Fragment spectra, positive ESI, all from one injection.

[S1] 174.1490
174.1487  10000 <C9H20NO2+ precursor> | 98.0968  3608 <C6H12N+ loss of C3H8O2> | 156.1383  3125 <C9H18NO+ loss of H2O> | 58.0658  2622 <C3H8N+ loss of C6H12O2> | 116.1072  1163 <C6H14NO+ loss of C3H6O> | 59.0498  1063 <C3H7O+ loss of C6H13NO> | 118.9675  506 | 81.0703  395 <C6H9+ loss of C3H11NO2> |
132.0809  392 | 55.0549  248 <C4H7+ loss of C5H13NO2> | 114.0915  239 <C6H12NO+ loss of C3H8O> | 69.0706  236 <C5H9+ loss of C4H11NO2> | 70.0657  231 <C4H8N+ loss of C5H12O2> | 138.1283  217 <C9H16N+ loss of 2 H2O> | 96.0809  192 <C6H10N+ loss of C3H10O2> | 56.0501  162 <C3H6N+ loss of C6H14O2> |
86.0603  135 | 159.1043  99
What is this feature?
Ion formula C9H20NO2+; adduct and structure open. Eluted at 0.3 min.

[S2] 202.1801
202.1801  10000 <C11H24NO2+ precursor> | 102.0917  7007 <C5H12NO+ loss of C6H12O> | 62.0607  3005 <C2H8NO+ loss of C9H16O> | 85.0653  609 <C5H9O+ loss of C6H15NO> | 123.1168  388 <C9H15+ loss of C2H9NO2> | 57.0706  266 | 146.1175  226 <C7H16NO2+ loss of C4H8>
What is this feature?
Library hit: 4-Hydroxy-1-(2-hydroxyethyl)-2,2,6,6-tetramethylpiperidine; C11H23NO2; [M+H]+; CC1(C)CC(O)CC(C)(C)N1CCO. Eluted at 0.3 min.

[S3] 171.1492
58.0658  10000 <C3H8N+ loss of C6H11NO> | 171.1491  6973 <C9H19N2O+ precursor> | 154.1226  1698 <C9H16NO+ loss of NH3> | 96.0812  1398 <C6H10N+ loss of C3H9NO> | 55.0549  756 <C4H7+ loss of C5H12N2O> | 153.1387  648 <C9H17N2+ loss of H2O> | 89.0714  632 <C3H9N2O+ loss of C6H10> | 113.1076  598 <C6H13N2+ loss of C3H6O> |
72.0450  500 <C3H6NO+ loss of C6H13N> | 114.0916  449 <C6H12NO+ loss of C3H7N> | 82.0656  351 | 72.0814  281 | 79.0548  241 | 81.0579  205
Annotation?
Likely formula C9H18N2O ([M+H]+, ion C9H19N2O+). Eluted at 0.3 min.
Chance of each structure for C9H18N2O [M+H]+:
- CC1(C)CC(=NO)CC(C)(C)N1 38%
- none of these 62%

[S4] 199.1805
74.0970  10000 <C4H12N+ loss of C7H11NO> | 199.1805  5640 <C11H23N2O+ precursor> | 100.0760  3335 <C5H10NO+ loss of C6H13N> | 126.0914  2776 <C7H12NO+ loss of C4H11N> | 123.1169  1909 <C9H15+ loss of C2H8N2O> | 58.0659  1727 <C3H8N+ loss of C8H15NO> | 84.0813  1138 <C5H10N+ loss of C6H13NO> | 182.1541  761 <C11H20NO+ loss of NH3> |
83.0859  558 <C6H11+ loss of C5H12N2O> | 72.0448  491 <C3H6NO+ loss of C8H17N> | 142.9817  258 | 142.9322  251 | 69.0705  230 | 154.9817  207
What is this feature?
Ion formula C11H23N2O+; adduct and structure open. Eluted at 0.3 min.
Chance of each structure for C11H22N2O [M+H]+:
- 2-amino-N,N-diethylcyclohexane-1-carboxamide, CCN(CC)C(=O)C1CCCCC1N 8%
- N-(2,2,6,6-tetramethylpiperidin-4-yl)acetamide, CC(=O)NC1CC(C)(C)NC(C)(C)C1 5%
- none of these 87%

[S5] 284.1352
168.0879  10000 <C6H10N5O+ loss of C5H8O3> | 151.0614  4373 <C6H7N4O+ loss of C5H11NO3> | 284.1352  1182 <C11H18N5O4+ precursor> | 117.0550  957 <C5H9O3+ loss of C6H9N5O> | 99.0444  396 | 150.0779  369 | 123.0667  362 | 133.0510  345 |
269.9788  277 | 109.0512  276 | 167.9832  251 | 71.0496  251 | 60.0452  239
What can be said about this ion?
Likely formula C11H17N5O4 ([M+H]+, ion C11H18N5O4+). Eluted at 0.3 min.

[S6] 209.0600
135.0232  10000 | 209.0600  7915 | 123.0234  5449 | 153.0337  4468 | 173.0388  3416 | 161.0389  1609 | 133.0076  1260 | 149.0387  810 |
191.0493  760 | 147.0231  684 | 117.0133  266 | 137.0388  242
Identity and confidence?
Level 4: C14H9O2+. Eluted at 0.4 min.

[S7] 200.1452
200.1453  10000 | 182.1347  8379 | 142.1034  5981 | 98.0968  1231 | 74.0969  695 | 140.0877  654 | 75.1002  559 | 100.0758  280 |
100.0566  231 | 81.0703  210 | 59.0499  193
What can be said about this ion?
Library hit: Triisopropanolamine borate; C9H18BNO3; [M+H]+; CC1CN2CC(C)OB(O1)OC(C)C2. Eluted at 0.4 min.

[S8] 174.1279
174.1280  10000 <C12H16N+ precursor> | 132.0809  2477 <C9H10N+ loss of C3H6> | 156.1386  865 | 159.1043  696 <C11H13N+•> | 145.0887  629 <C10H11N+•> | 57.0344  563 | 98.0969  551 <C6H12N+ loss of C6H4> | 74.0607  546 |
57.0707  518 <C4H9+ loss of C8H7N> | 118.0866  506 | 58.0658  456 <C3H8N+ loss of C9H8> | 89.9641  339 | 118.0647  338 <C8H8N+ loss of C4H8> | 144.0811  338 <C10H10N+ loss of C2H6> | 116.1072  259 | 146.0814  249 |
158.0974  242 <C11H12N+ loss of CH4> | 55.0553  185 <C4H7+ loss of C8H9N>
What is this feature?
Likely formula C12H15N ([M+H]+, ion C12H16N+). Eluted at 0.4 min.
Chance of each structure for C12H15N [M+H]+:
- 2,2,4-Trimethyl-1,2-dihydroquinoline, CC1=CC(C)(C)Nc2ccccc21 23%
- none of these 77%

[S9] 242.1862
169.0971  10000 <C8H13N2O2+ loss of C4H11N> | 58.0658  7949 <C3H8N+ loss of C9H16N2O2> | 242.1861  6997 <C12H24N3O2+ precursor> | 123.1167  3997 <C9H15+ loss of C3H9N3O2> | 167.9824  1160 | 84.0811  848 <C5H10N+ loss of C7H14N2O2> | 181.1653  518 | 140.1433  506 <C9H18N+ loss of C3H6N2O2> |
198.1630  490
Best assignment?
Likely formula C12H23N3O2 ([M+H]+, ion C12H24N3O2+). Eluted at 0.5 min.
Chance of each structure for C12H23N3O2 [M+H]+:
- N-methyl-N'-(2,2,6,6-tetramethylpiperidin-4-yl)oxamide, CNC(=O)C(=O)NC1CC(C)(C)NC(C)(C)C1 44%
- none of these 56%

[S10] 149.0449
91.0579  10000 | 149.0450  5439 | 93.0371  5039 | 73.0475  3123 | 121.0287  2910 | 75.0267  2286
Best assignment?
No confident match or formula. Eluted at 0.5 min.

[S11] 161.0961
133.0648  10000 <C9H9O+ loss of C2H4> | 161.0961  8403 <C11H13O+ precursor> | 133.0345  4150 | 137.9868  2340 | 151.0451  2037 | 91.0546  1586 <C7H7+ loss of C4H6O> | 88.0221  1246 | 133.1011  1216 <C10H13+ loss of CO> |
105.0703  1052 <C8H9+ loss of C3H4O> | 132.9582  877 | 150.9693  851 | 114.9709  846 | 103.0244  775 | 78.9502  759 | 119.0858  693 <C9H11+ loss of C2H2O> | 121.0347  674 |
116.0529  622 | 52.9817  530
Identity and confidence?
Ion formula C11H13O+; adduct and structure open. Eluted at 0.6 min.
Chance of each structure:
- Ethyl 3-phenylpropionate, CCOC(=O)CCc1ccccc1 as [M+H-H2O]+ 32%
- 3-(4-ethylphenyl)propanoic Acid, CCc1ccc(CCC(=O)O)cc1 as [M+H-H2O]+ 4%
- 1-(4-ethylphenyl)prop-2-en-1-one, C=CC(=O)c1ccc(CC)cc1 as [M+H]+ 4%
- none of these 60%

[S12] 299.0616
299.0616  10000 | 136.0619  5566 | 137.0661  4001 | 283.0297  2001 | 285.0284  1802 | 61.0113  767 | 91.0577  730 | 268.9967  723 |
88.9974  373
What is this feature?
Not annotated. Eluted at 0.6 min.

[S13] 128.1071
128.1071  10000 <C7H14NO+ precursor> | 72.0813  3879 <C4H10N+ loss of C3H4O> | 83.0861  1882 <C6H11+ loss of CH3NO> | 58.0295  1837 <C2H4NO+ loss of C5H10> | 55.0550  1820 <C4H7+ loss of C3H7NO> | 111.0921  1786 | 69.0704  1542 <C5H9+ loss of C2H5NO> | 60.0451  1285 <C2H6NO+ loss of C5H8> |
86.0968  1121 <C5H12N+ loss of C2H2O> | 110.0321  662 | 100.0759  536 <C5H10NO+ loss of C2H4> | 82.0656  511 <C5H8N+ loss of C2H6O> | 70.0658  501 <C4H8N+ loss of C3H6O> | 104.1300  497
Identity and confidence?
Ion formula C7H14NO+; adduct and structure open. Eluted at 0.7 min.

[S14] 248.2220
192.1594  10000 <C9H22NO3+ loss of C4H8> | 174.1486  6670 <C9H20NO2+ loss of C4H10O> | 98.0968  1963 <C6H12N+ loss of C7H18O3> | 156.1385  1709 | 248.2221  1455 <C13H30NO3+ precursor> | 57.0706  1301 <C4H9+ loss of C9H21NO3> | 225.0430  1287 | 144.1515  683 |
113.0639  626 | 158.8684  621
Best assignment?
Likely formula C13H29NO3 ([M+H]+, ion C13H30NO3+). Eluted at 0.8 min.

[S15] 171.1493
89.0714  10000 <C3H9N2O+ loss of C6H10> | 171.1492  8960 <C9H19N2O+ precursor> | 72.0450  8315 <C3H6NO+ loss of C6H13N> | 83.0861  2235 <C6H11+ loss of C3H8N2O> | 55.0549  914 <C4H7+ loss of C5H12N2O> | 58.0658  242
What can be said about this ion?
Likely formula C9H18N2O ([M+H]+, ion C9H19N2O+). Eluted at 0.9 min.
Chance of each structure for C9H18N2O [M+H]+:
- 3-Cyclohexyl-1,1-dimethylurea, CN(C)C(=O)NC1CCCCC1 28%
- none of these 72%

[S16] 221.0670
203.0563  10000 <C9H7N4O2+ loss of H2O> | 221.0666  8950 <C9H9N4O3+ precursor> | 160.0506  6528 <C8H6N3O+ loss of CH3NO2> | 186.0297  3706 | 91.0578  2510 | 132.0556  2472 <C7H6N3+ loss of C2H3NO3> | 165.0407  1549 <C6H5N4O2+ loss of C3H4O> | 73.0474  1097 |
105.0452  716 <C6H5N2+ loss of C3H4N2O3> | 185.0462  574 <C9H5N4O+ loss of 2 H2O> | 158.0344  362 | 166.0252  359 <C6H4N3O3+ loss of C3H5N> | 57.0341  267 <C3H5O+ loss of C6H4N4O2> | 179.0563  215 <C7H7N4O2+ loss of C2H2O>
Annotation?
Putatively 6-propionylpteridine-2,4(1H,3H)-dione (C9H8N4O3, [M+H]+): CCC(=O)c1cnc2[nH]c(=O)[nH]c(=O)c2n1. Eluted at 1.1 min.

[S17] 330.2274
116.1072  10000 <C6H14NO+> | 123.1169  3057 <C9H15+> | 76.0761  2039 <C3H10NO+> | 330.2257  1611 <C17H32NO5+ precursor> | 81.0703  1558 <C6H9+> | 84.0811  890 <C5H10N+> | 227.1979  569 | 302.0041  494 |
144.9080  441 | 272.8868  436
Best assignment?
Likely formula C17H31NO5 ([M+H]+, ion C17H32NO5+). Eluted at 1.1 min.
Chance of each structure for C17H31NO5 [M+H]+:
- COCCN1C(C)(C)CC(OC(=O)CCCC(=O)O)CC1(C)C (in silico) 9%
- COCCN1C(C)(C)CC(OC(=O)CCC(=O)OC)CC1(C)C (in silico) 6%
- none of these 85%

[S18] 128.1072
128.1071  10000 <C7H14NO+ precursor> | 72.0815  3499 <C4H10N+ loss of C3H4O> | 58.0295  2214 <C2H4NO+ loss of C5H10> | 111.0919  2162 | 83.0860  1826 <C6H11+ loss of CH3NO> | 60.0448  1580 <C2H6NO+ loss of C5H8> | 55.0548  1461 <C4H7+ loss of C3H7NO> | 69.0703  1371 <C5H9+ loss of C2H5NO> |
86.0967  890 <C5H12N+ loss of C2H2O> | 57.0705  689 <C4H9+ loss of C3H5NO> | 70.0656  560 <C4H8N+ loss of C3H6O> | 82.0653  504 <C5H8N+ loss of C2H6O> | 58.0657  466 <C3H8N+ loss of C4H6O> | 57.9438  440 | 72.0448  418 <C3H6NO+ loss of C4H8> | 83.0492  412 <C5H7O+ loss of C2H7N>
Identity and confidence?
Ion formula C7H14NO+; adduct and structure open. Eluted at 1.3 min.

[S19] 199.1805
74.0970  10000 <C4H12N+ loss of C7H11NO> | 100.0761  2981 <C5H10NO+ loss of C6H13N> | 199.1805  2651 <C11H23N2O+ precursor> | 83.0861  770 <C6H11+ loss of C5H12N2O> | 72.0450  461 <C3H6NO+ loss of C8H17N> | 117.1021  264 | 55.0549  233 | 194.9437  214
Best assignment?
Likely formula C11H22N2O ([M+H]+, ion C11H23N2O+). Eluted at 1.3 min.
Chance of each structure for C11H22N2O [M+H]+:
- 3-cyclohexyl-1,1-diethylurea, CCN(CC)C(=O)NC1CCCCC1 20%
- none of these 80%

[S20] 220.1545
104.0710  10000 <C4H10NO2+ loss of C6H12O2> | 202.1439  8008 <C10H20NO3+ loss of H2O> | 122.0814  5820 <C4H12NO3+ loss of C6H10O> | 56.0502  2788 <C3H6N+ loss of C7H16O4> | 86.0606  2522 <C4H8NO+ loss of C6H14O3> | 71.0862  2397 <C5H11+ loss of C5H11NO4> | 57.0342  1820 <C3H5O+ loss of C7H17NO3> | 99.0809  1527 <C6H11O+ loss of C4H11NO3> |
220.1542  978 <C10H22NO4+ precursor> | 98.0967  614 <C6H12N+ loss of C4H10O4> | 205.1588  523 | 68.0500  442 <C4H6N+ loss of C6H16O4> | 87.0446  401 <C4H7O2+ loss of C6H15NO2> | 202.1653  393 | 204.1473  215
Annotation?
Likely formula C10H21NO4 ([M+H]+, ion C10H22NO4+). Class: Fatty Acyls. Eluted at 1.7 min.
Chance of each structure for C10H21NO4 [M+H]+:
- N-[1,3-dihydroxy-2-(hydroxymethyl)propan-2-yl]hexanamide, CCCCCC(=O)NC(CO)(CO)CO 46%
- CCC(CO)(CO)NC(=O)C(C)C(C)O 5%
- CCC(C)CC(=O)NC(CO)(CO)CO 3%
- none of these 46%

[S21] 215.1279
97.0652  10000 <C6H9O+ loss of C5H10O3> | 215.1275  3467 <C11H19O4+ precursor> | 74.0971  2417 | 123.0810  2230 <C8H11O+ loss of C3H8O3> | 95.0857  1633 <C7H11+ loss of C4H8O4> | 81.0701  924 <C6H9+ loss of C5H10O4> | 83.0861  895 <C6H11+ loss of C5H8O4> | 57.0341  831 <C3H5O+ loss of C8H14O3> |
116.0531  695 | 55.0184  649 <C3H3O+ loss of C8H16O3> | 55.0547  589 <C4H7+ loss of C7H12O4> | 97.1016  572 <C7H13+ loss of C4H6O4> | 129.0543  570 <C6H9O3+ loss of C5H10O> | 88.0220  551 | 190.2445  481 | 125.0961  462 <C8H13O+ loss of C3H6O3> |
72.0493  443
Identity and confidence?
Ion formula C11H19O4+; adduct and structure open. Eluted at 1.8 min.

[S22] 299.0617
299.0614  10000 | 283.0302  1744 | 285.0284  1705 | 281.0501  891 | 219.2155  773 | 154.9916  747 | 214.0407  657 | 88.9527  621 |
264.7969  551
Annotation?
Not annotated. Eluted at 1.9 min.

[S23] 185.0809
153.0547  10000 <C8H9O3+ loss of CH4O> | 125.0600  6558 <C7H9O2+ loss of C2H4O2> | 154.0626  3621 <C8H10O3+•> | 185.0819  3188 <C9H13O4+ precursor> | 139.0396  976 <C7H7O3+ loss of C2H6O> | 170.0563  945 | 111.0445  881 <C6H7O2+ loss of C3H6O2> | 118.9640  656
Identity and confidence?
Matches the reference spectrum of 3,4,5-Trimethoxyphenol. Formula C9H12O4, ion [M+H]+, structure COc1cc(O)cc(OC)c1OC. Eluted at 2.0 min.

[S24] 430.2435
216.1230  10000 <C10H18NO4+> | 159.0652  3494 <C7H11O4+> | 123.1170  3220 <C9H15+> | 115.0392  1681 <C5H7O3+> | 81.0704  1255 <C6H9+> | 102.0917  1168 <C5H12NO+> | 84.0813  1039 <C5H10N+> | 430.2436  993 <C21H36NO8+ precursor> |
99.0444  831 <C5H7O2+> | 176.0916  453 <C7H14NO4+> | 242.1386  430 <C12H20NO4+ loss of C9H16O4>
What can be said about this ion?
Ion formula C21H36NO8+; adduct and structure open. Eluted at 2.0 min.

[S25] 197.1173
179.1067  10000 <C11H15O2+ loss of H2O> | 197.1172  7065 <C11H17O3+ precursor> | 135.1169  5269 <C10H15+ loss of CH2O3> | 107.0859  4287 <C8H11+ loss of C3H6O3> | 133.1012  4268 <C10H13+ loss of CH2O2 + H2O> | 161.0961  3054 <C11H13O+ loss of 2 H2O> | 93.0702  1300 <C7H9+ loss of C4H8O3> | 105.0701  812 <C8H9+ loss of C3H8O3> |
151.1119  569 <C10H15O+ loss of CH2O2> | 121.0650  472 <C8H9O+ loss of C3H8O2> | 119.0859  430 <C9H11+ loss of C2H6O3> | 95.0497  411 <C6H7O+ loss of C5H10O2> | 91.0548  314 <C7H7+ loss of C4H10O3> | 137.0963  304 <C9H13O+ loss of C2H4O2> | 109.1017  303 <C8H13+ loss of C3H4O3> | 123.0443  266 <C7H7O2+ loss of C4H10O> |
109.0652  259 <C7H9O+ loss of C4H8O2> | 137.0596  257 <C8H9O2+ loss of C3H8O>
Best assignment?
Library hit: Loliolide; C11H16O3; [M+H]+; CC1(C)CC(O)CC2(C)OC(=O)C=C12. Eluted at 2.2 min.

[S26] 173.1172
71.0861  10000 <C5H11+ loss of C4H6O3> | 99.0808  5874 <C6H11O+ loss of C3H6O2> | 57.0342  5273 <C3H5O+ loss of C6H12O2> | 173.1172  3181 <C9H17O3+ precursor> | 117.0912  2778 <C6H13O2+ loss of C3H4O> | 89.0602  1194 <C4H9O2+ loss of C5H8O> | 75.0446  570 <C3H7O2+ loss of C6H10O> | 87.0445  432 <C4H7O2+ loss of C5H10O>
What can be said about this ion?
Ion formula C9H17O3+; adduct and structure open. Eluted at 2.5 min.
Chance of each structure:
- [(2R)-2,3-dihydroxypropyl] hexanoate, CCCCCC(=O)OCC(O)CO as [M+H-H2O]+ 28%
- oxiran-2-ylmethyl hexanoate, CCCCCC(=O)OCC1CO1 as [M+H]+ 7%
- none of these 65%

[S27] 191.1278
71.0861  10000 <C5H11+ loss of C4H8O4> | 99.0807  6714 <C6H11O+ loss of C3H8O3> | 173.1175  1580 <C9H17O3+ loss of H2O> | 167.9767  1184 | 117.0910  1069 <C6H13O2+ loss of C3H6O2> | 139.9821  936 | 57.0342  842 <C3H5O+ loss of C6H14O3> | 116.9661  598 |
75.0446  247 | 57.0704  236
What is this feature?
Likely formula C9H18O4 ([M+H]+, ion C9H19O4+). Eluted at 2.5 min.
Chance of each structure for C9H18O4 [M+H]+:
- [(2R)-2,3-dihydroxypropyl] hexanoate, CCCCCC(=O)OCC(O)CO 49%
- none of these 51%

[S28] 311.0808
156.0768  10000 <C6H10N3O2+ loss of C6H5NO2S> | 156.0114  7373 <C6H6NO2S+ loss of C6H9N3O2> | 311.0808  7290 <C12H15N4O4S+ precursor> | 108.0447  5005 <C6H6NO+> | 245.1032  2106 <C12H13N4O2+ loss of H2O2S> | 92.0499  1678 <C6H6N+> | 218.0227  1355 <C6H8N3O4S+ loss of C6H7N> | 155.0691  649 |
68.0499  563 <C4H6N+> | 154.0606  546 <C6H8N3O2+ loss of C6H7NO2S> | 173.0587  542 | 236.0338  539 | 110.0602  460 <C6H8NO+> | 230.0798  364 | 127.0504  237 <C5H7N2O2+ loss of C7H8N2O2S>
What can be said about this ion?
Putatively Sulfadimethoxine (C12H14N4O4S, [M+H]+): COc1cc(NS(=O)(=O)c2ccc(N)cc2)nc(OC)n1 Ambiguous: Sulfadoxine (COc1ncnc(NS(=O)(=O)c2ccc(N)cc2)c1OC) fits too. Eluted at 3.0 min.

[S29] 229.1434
95.0860  10000 <C7H11+ loss of C5H10O4> | 155.1068  7861 <C9H15O2+ loss of C3H6O2> | 109.1015  4395 <C8H13+ loss of C4H8O4> | 229.1436  3633 <C12H21O4+ precursor> | 137.0961  3164 <C9H13O+ loss of C3H8O3> | 85.0289  2681 <C4H5O2+ loss of C8H16O2> | 119.0857  2554 <C9H11+ loss of C3H10O4> | 93.0704  2012 <C7H9+ loss of C5H12O4> |
57.0342  1995 <C3H5O+ loss of C9H16O3> | 67.0549  1888 <C5H7+ loss of C7H14O4> | 55.0549  1641 <C4H7+ loss of C8H14O4> | 71.0498  1562 <C4H7O+ loss of C8H14O3> | 154.9820  1272 | 199.0075  1165 | 113.0600  1049 <C6H9O2+ loss of C6H12O2> | 71.0862  1040 <C5H11+ loss of C7H10O4> |
99.0808  966 <C6H11O+ loss of C6H10O3> | 69.0340  773 <C4H5O+ loss of C8H16O3>
Identity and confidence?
Likely formula C12H20O4 ([M+H]+, ion C12H21O4+). Eluted at 3.0 min.

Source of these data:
Sample origin: Synechococcus elongatus
Mass spectrometer: Q Exactive HF
Study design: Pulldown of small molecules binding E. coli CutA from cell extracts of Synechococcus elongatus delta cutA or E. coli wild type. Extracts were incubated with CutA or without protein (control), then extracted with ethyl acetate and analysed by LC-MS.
Material: cell extract
Genotype: cutA knockout
Treatment: incubated with E. coli CutA
Extract: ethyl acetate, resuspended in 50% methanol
Title: V28 4 Cell Extracts of Synechococcus delta cutA and E. coli BW25113 WT after incubation with E. coli CutA
